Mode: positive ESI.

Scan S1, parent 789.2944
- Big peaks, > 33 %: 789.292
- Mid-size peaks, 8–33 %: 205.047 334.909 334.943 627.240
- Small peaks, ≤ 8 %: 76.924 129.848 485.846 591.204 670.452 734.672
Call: Unknown. RT = 4.2 min

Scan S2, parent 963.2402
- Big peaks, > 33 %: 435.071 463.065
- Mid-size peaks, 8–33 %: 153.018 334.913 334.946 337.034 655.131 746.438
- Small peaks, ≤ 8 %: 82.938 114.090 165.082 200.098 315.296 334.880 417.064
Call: No confident match or formula. RT = 4.1 min

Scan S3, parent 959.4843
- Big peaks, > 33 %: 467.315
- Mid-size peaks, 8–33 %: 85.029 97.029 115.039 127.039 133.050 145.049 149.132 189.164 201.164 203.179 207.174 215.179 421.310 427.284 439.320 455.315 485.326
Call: The ion is C47H75O20+. Class: Prenol lipids. RT = 4.6 min.
Annotated peaks: m/z 85.029 C4H5O2+; m/z 97.029 C5H5O2+; m/z 115.039 C5H7O3+; m/z 133.050 C5H9O4+; m/z 207.174 C14H23O+; m/z 215.179 C16H23+; m/z 421.310 C29H41O2+; m/z 427.284 C27H39O4+; m/z 439.320 C29H43O3+; m/z 455.315 C29H43O4+; m/z 467.315 C30H43O4+; m/z 485.326 C30H45O5+

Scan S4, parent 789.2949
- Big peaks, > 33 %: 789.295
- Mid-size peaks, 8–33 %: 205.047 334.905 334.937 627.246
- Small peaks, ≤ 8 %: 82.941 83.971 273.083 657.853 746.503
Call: Unknown. RT = 4.3 min

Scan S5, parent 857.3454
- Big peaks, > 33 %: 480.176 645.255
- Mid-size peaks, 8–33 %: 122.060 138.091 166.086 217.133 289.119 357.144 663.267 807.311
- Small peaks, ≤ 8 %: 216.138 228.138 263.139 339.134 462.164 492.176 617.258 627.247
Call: Likely formula C41H52N4O16 ([M+H]+, ion C41H53N4O16+). Class: Tetrapyrroles and derivatives. RT = 4.2 min.
Annotated peaks: m/z 122.060 C7H8NO+; m/z 138.091 C8H12NO+; m/z 166.086 C9H12NO2+; m/z 216.138 C14H18NO+; m/z 217.133 C13H17N2O+; m/z 228.138 C15H18NO+; m/z 263.139 C14H19N2O3+; m/z 289.119 C15H17N2O4+; m/z 339.134 C19H19N2O4+; m/z 357.144 C19H21N2O5+; m/z 462.164 C25H24N3O6+; m/z 480.176 C25H26N3O7+; m/z 492.176 C26H26N3O7+; m/z 807.311 C40H47N4O14+

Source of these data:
Organism or sample type: Aralia nudicaulis
Instrument: Orbitrap Fusion
Study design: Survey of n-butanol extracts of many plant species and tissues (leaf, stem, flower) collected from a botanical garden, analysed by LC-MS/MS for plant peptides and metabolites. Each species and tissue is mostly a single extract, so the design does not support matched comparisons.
Setting: botanical garden, adult live plants
Material: leaf
Dataset: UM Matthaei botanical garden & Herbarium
Keywords: Plant peptides
